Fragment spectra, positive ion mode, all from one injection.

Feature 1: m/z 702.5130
strong (>30%): 97.101 [C7H13+] 125.096 [C8H13O+] 189.112 [C9H17O4+] 203.127 [C10H19O4+] 227.127 [C12H19O4+] 429.248 [C22H37O8+] 483.367 [C28H51O6+] 497.383 [C29H53O6+]
medium (5-30%): 57.070 [C4H9+] 59.049 [C3H7O+] 91.057 107.085 [C8H11+] 355.070 667.480
-> Ion C38H72NO10+, likely [M+NH4]+ of C38H68O10; structure open. Likely class: Glycerolipids. RT 577 s.

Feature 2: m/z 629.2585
strong (>30%): 105.033 [C7H5O+] 137.060 [C8H9O2+] 163.075 [C10H11O2+]
medium (5-30%): 85.028 [C4H5O2+] 89.060 [C4H9O2+] 123.044 [C7H7O2+] 127.039 [C6H7O3+] 133.065 [C9H9O+] 151.075 [C9H11O2+] 167.070 [C9H11O3+] 181.049 [C9H9O4+] 267.086 [C13H15O6+] 295.132 [C19H19O3+] 327.159 [C20H23O4+]
-> The ion is C33H41O12+. Likely class: Lignan glycosides. RT 266 s.

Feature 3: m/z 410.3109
strong (>30%): 57.070 [C4H9+] 59.049 [C3H7O+] 71.086 [C5H11+] 85.101 [C6H13+] 89.060 [C4H9O2+] 103.039 [C4H7O3+] 103.075 [C5H11O2+] 133.086 [C6H13O3+]
medium (5-30%): 83.085 [C6H11+] 87.044 [C4H7O2+] 121.086 [C5H13O3+] 207.123 [C9H19O5+] 253.128 [C10H21O7+] 393.278
-> Ion C20H44NO7+, likely [M+NH4]+ of C20H40O7; structure open. RT 394 s.
Ranked candidates for C20H40O7 [M+NH4]+: 2-[2-[2-[2-(2-decoxyethoxy)ethoxy]ethoxy]ethoxy]acetic acid, CCCCCCCCCCOCCOCCOCCOCCOCC(=O)O, p=0.27; other, p=0.73

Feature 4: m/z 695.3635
strong (>30%): 222.112 [C12H16NO3+] 695.363 [precursor]
medium (5-30%): 123.044 [C7H7O2+] 165.054 [C9H9O3+] 223.115 293.185 [C16H25N2O3+]
weak (<5%): 221.128 [C12H17N2O2+]
-> Ion C37H51N4O9+, likely [M+H]+ of C37H50N4O9; structure open. Likely class: Phenols. RT 190 s.
Ranked candidates for C37H50N4O9 [M+H]+: NCCCN(CCCCN(CCCNC(=O)CCc1ccc(O)c(O)c1)C(=O)CCc1ccc(O)c(O)c1)C(=O)CCc1ccc(O)c(O)c1, p=0.19; O=C(CCc1ccc(O)c(O)c1)NCCCNCCCCN(CCCNC(=O)CCc1ccc(O)c(O)c1)C(=O)CCc1ccc(O)c(O)c1 (in silico), p=0.19; other, p=0.62

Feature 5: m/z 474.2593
strong (>30%): 222.112 [C12H16NO3+] 474.259 [precursor]
medium (5-30%): 165.055 [C9H9O3+] 223.116 236.128 [C13H18NO3+] 393.210 394.212 [C23H28N3O3+]
-> Di-dihydrocaffeoyl spermidine, O=C(CCc1ccc(O)c(O)c1)NCCCCNCCCNC(=O)CCc1ccc(O)c(O)c1 or a close isomer (C25H35N3O6, [M+H]+). Likely class: Phenols. RT 127 s.
Ranked candidates for C25H35N3O6 [M+H]+: Di-dihydrocaffeoyl spermidine, O=C(CCc1ccc(O)c(O)c1)NCCCCNCCCNC(=O)CCc1ccc(O)c(O)c1, p=0.39; NCCCCN(CCCNC(=O)CCc1ccc(O)c(O)c1)C(=O)CCc1ccc(O)c(O)c1, p=0.06; NCCCNCCCCN(C(=O)CCc1ccc(O)c(O)c1)C(=O)CCc1ccc(O)c(O)c1, p=0.03; NCCCN(CCCCNC(=O)CCc1ccc(O)c(O)c1)C(=O)CCc1ccc(O)c(O)c1, p=0.03; other, p=0.49

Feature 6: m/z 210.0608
strong (>30%): 87.044 [C4H7O2+] 103.039 [C4H7O3+] 105.033 129.018 [C5H5O4+] 147.029 [C5H7O5+] 149.060 157.013 [C6H5O5+] 174.055 177.054
medium (5-30%): 55.018 [C3H3O+] 89.060 [C4H9O2+] 149.023 169.035 [C4H9O7+] 175.023 [C6H7O6+]
-> Ion C6H12NO7+, likely [M+NH4]+ of C6H8O7; structure open. RT 24 s.
Ranked candidates for C6H8O7 [M+NH4]+: Citric acid, O=C(O)CC(O)(CC(=O)O)C(=O)O, p=0.28; 1-hydroxypropane-1,1,3-tricarboxylic acid, O=C(O)CCC(O)(C(=O)O)C(=O)O, p=0.06; 2-(dioxiran-3-ylmethyl)-2-hydroxybutanedioic acid, O=C(O)CC(O)(CC1OO1)C(=O)O, p=0.03; other, p=0.63

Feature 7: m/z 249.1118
strong (>30%): 249.112 [precursor]
medium (5-30%): 131.085 [C10H11+] 159.080 [C11H11O+] 161.096 [C11H13O+] 187.075 [C12H11O2+] 189.091 [C12H13O2+] 204.078 [C12H12O3+•] 231.101 [C14H15O3+]
weak (<5%): 129.070 [C10H9+] 143.085 157.065 [C11H9O+] 163.112 [C11H15O+] 171.080 [C12H11O+] 221.117
-> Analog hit: 1-[3-hydroxy-2-(2-hydroxypropan-2-yl)-2,3-dihydro-1-benzofuran-5-yl]ethanone | CC(=O)c1ccc2c(c1)C(O)C(C(C)(C)O)O2 | [M+H-H2O]+ | delta +30.0106 | +CH2O. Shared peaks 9, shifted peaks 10. Ion formula C14H17O4+. The link is tentative. RT 200 s.

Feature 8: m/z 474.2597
strong (>30%): 222.112 [C12H16NO3+] 474.259 [precursor]
medium (5-30%): 123.044 [C7H7O2+] 165.054 [C9H9O3+] 223.115 236.128 [C13H18NO3+]
-> Di-dihydrocaffeoyl spermidine, O=C(CCc1ccc(O)c(O)c1)NCCCCNCCCNC(=O)CCc1ccc(O)c(O)c1 or a close isomer (C25H35N3O6, [M+H]+). Likely class: Phenols. RT 153 s.
Ranked candidates for C25H35N3O6 [M+H]+: Di-dihydrocaffeoyl spermidine, O=C(CCc1ccc(O)c(O)c1)NCCCCNCCCNC(=O)CCc1ccc(O)c(O)c1, p=0.41; NCCCCN(CCCNC(=O)CCc1ccc(O)c(O)c1)C(=O)CCc1ccc(O)c(O)c1, p=0.06; NCCCNCCCCN(C(=O)CCc1ccc(O)c(O)c1)C(=O)CCc1ccc(O)c(O)c1, p=0.03; NCCCN(CCCCNC(=O)CCc1ccc(O)c(O)c1)C(=O)CCc1ccc(O)c(O)c1, p=0.03; other, p=0.47

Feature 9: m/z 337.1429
strong (>30%): 190.099 [C12H14O2+•] 295.132 [C19H19O3+]
medium (5-30%): 57.070 [C4H9+] 89.060 171.138 175.075 [C11H11O2+] 236.119 296.136 337.143 [precursor]
weak (<5%): 105.070 [C8H9+] 191.102 267.137 [C18H19O2+] 279.101 [C18H15O3+] 280.108
-> Tentative composition C21H21O4+. RT 316 s.

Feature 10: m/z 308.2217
strong (>30%): 308.221 [precursor]
medium (5-30%): 99.044 [C5H7O2+] 147.044 [C9H7O2+] 290.211 [C18H28NO2+]
weak (<5%): 107.085 [C8H11+] 109.065 [C7H9O+] 121.101 [C9H13+] 123.080 [C8H11O+] 125.096 [C8H13O+] 127.112 [C8H15O+] 135.080 [C9H11O+] 149.096 [C10H13O+] 205.122 [C13H17O2+] 291.195 [C18H27O3+]
-> The ion is C18H30NO3+. RT 251 s.

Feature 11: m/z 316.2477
strong (>30%): 72.081 [C4H10N+] 90.091 [C4H12NO+] 226.180 [C13H24NO2+] 298.237 [C17H32NO3+] 316.248 [precursor]
medium (5-30%): 55.054 [C4H7+] 149.059 [C9H9O2+] 150.063 163.148 [C12H19+] 180.174 [C12H22N+] 245.174 [C13H25O4+] 280.227 [C17H30NO2+] 281.210 [C17H29O3+] 299.241
-> The ion is C17H34NO4+. RT 299 s.

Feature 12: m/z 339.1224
strong (>30%): 192.078 [C11H12O3+•] 297.112 [C18H17O4+]
medium (5-30%): 91.054 [C7H7+] 160.052 191.070 [C11H11O3+] 237.091 [C16H13O2+] 281.080 [C17H13O4+] 298.115 339.122 [precursor]
weak (<5%): 159.044 [C10H7O2+] 193.050 [C10H9O4+]
-> The ion is C20H19O5+. RT 262 s.

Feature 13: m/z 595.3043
strong (>30%): 107.049 [C7H7O+] 223.075 [C15H11O2+] 279.137 [C19H19O2+] 295.132 [C19H19O3+] 559.283 [C38H39O4+]
medium (5-30%): 81.070 [C6H9+] 89.060 95.085 [C7H11+] 107.085 [C8H11+] 133.065 [C9H9O+] 211.075 [C14H11O2+] 237.090 [C16H13O2+] 253.085 [C16H13O3+] 383.165
-> Level 4: C38H43O6+. RT 402 s.

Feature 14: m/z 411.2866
strong (>30%): 57.070 [C4H9+] 81.070 [C6H9+] 83.085 [C6H11+] 101.096 [C6H13O+] 199.073 [C11H12NaO2+] 299.161 [C17H24NaO3+]
medium (5-30%): 55.054 [C4H7+] 69.070 [C5H9+] 71.085 [C5H11+] 95.085 [C7H11+] 98.984 109.101 [C8H13+] 121.101 [C9H13+] 143.010 [C7H4NaO2+]
-> The ion is C25H40NaO3+. Another ion of the same compound would help confirm this. RT 476 s.

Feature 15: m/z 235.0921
strong (>30%): 102.055 [C4H8NO2+] 160.060 [C6H10NO4+] 197.991 235.093 [precursor]
medium (5-30%): 56.050 [C3H6N+] 86.060 [C4H8NO+] 100.024 113.964 118.086 [C5H12NO2+] 131.974 132.065 [C5H10NO3+] 179.980 189.087 [C7H13N2O4+] 217.082 [C8H13N2O5+]
-> Ion C8H15N2O6+, likely [M+H]+ of C8H14N2O6; structure open. Likely class: Carboxylic acids and derivatives. RT 20 s.
Ranked candidates for C8H14N2O6 [M+H]+: Ethylenediaminetriacetic acid, O=C(O)CNCCN(CC(=O)O)CC(=O)O, p=0.35; O=CC(O)N(CCNCC(=O)O)CC(=O)O, p=0.04; other, p=0.61

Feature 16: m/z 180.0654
strong (>30%): 105.033 [C7H5O+]
medium (5-30%): 56.965 106.037 111.968 129.979 139.981 147.044 161.059
weak (<5%): 55.018 [C3H3O+] 97.991 116.002 119.049 [C8H7O+] 135.080 157.974
-> The ion is C9H10NO3+. Likely class: Benzene and substituted derivatives. RT 92 s.

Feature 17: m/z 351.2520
strong (>30%): 71.085 [C5H11+] 81.070 [C6H9+] 93.070 [C7H9+] 95.085 [C7H11+] 99.080 [C6H11O+] 135.117 [C10H15+] 179.143 [C12H19O+] 277.216 [C18H29O2+] 351.252 [precursor]
medium (5-30%): 67.054 [C5H7+] 79.054 [C6H7+] 107.085 [C8H11+] 121.101 [C9H13+] 151.111 [C10H15O+]
-> The ion is C21H35O4+. RT 374 s.

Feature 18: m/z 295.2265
strong (>30%): 69.070 [C5H9+] 81.070 [C6H9+] 95.085 [C7H11+] 107.085 [C8H11+] 121.101 [C9H13+] 125.096 [C8H13O+] 177.164 277.216 [C18H29O2+]
medium (5-30%): 93.070 [C7H9+] 99.044 109.101 [C8H13+] 123.080 [C8H11O+] 135.117 [C10H15+] 295.226 [precursor]
-> Level 3: related to FA 18:4;O, with +H2 (+2.0157 Da). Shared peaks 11, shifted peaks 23. So [M+H]+ of C18H30O3. The link is tentative. RT 322 s.

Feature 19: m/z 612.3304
strong (>30%): 559.284 [C38H39O4+]
medium (5-30%): 81.070 [C6H9+] 89.060 95.085 [C7H11+] 107.049 [C7H7O+] 123.044 [C7H7O2+] 133.065 [C9H9O+] 147.080 [C10H11O+] 149.060 [C9H9O2+] 187.112 [C13H15O+] 279.138 [C19H19O2+] 395.200 [C28H27O2+] 560.287 577.292
-> Ion C38H46NO6+, likely [M+NH4]+ of C38H42O6; structure open. RT 387 s.

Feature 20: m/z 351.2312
strong (>30%): 150.067 [C9H10O2+•] 160.124 [C12H16+•] 175.111 [C12H15O+]
medium (5-30%): 71.086 [C5H11+] 118.077 133.065 [C9H9O+] 133.101 [C10H13+] 147.117 [C11H15+] 159.117 [C12H15+] 161.096 [C11H13O+] 176.119 [C12H16O+•] 177.127 [C12H17O+] 277.216 351.230 [precursor]
-> Level 4: C24H31O2+. RT 377 s.

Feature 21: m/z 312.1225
strong (>30%): 177.054 [C10H9O3+]
medium (5-30%): 125.096 [C8H13O+] 145.028 [C9H5O2+] 151.039 [C8H7O3+] 178.058 312.122 [precursor]
-> The ion is C18H18NO4+. RT 198 s.

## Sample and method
Source given for the study: built environment
Instrument: Q Exactive
Preparation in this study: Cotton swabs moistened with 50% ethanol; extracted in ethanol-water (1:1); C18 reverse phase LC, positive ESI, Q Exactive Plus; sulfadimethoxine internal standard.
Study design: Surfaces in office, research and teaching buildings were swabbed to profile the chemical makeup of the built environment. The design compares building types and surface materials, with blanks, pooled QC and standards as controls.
Extract: 50% ethanol
Surface location: floor_Lab
Material: linoleum surface swab
Method: C18 positive ESI Q Exactive Plus
Setting: research building
Project: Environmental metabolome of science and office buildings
Tags: built environment
MassIVE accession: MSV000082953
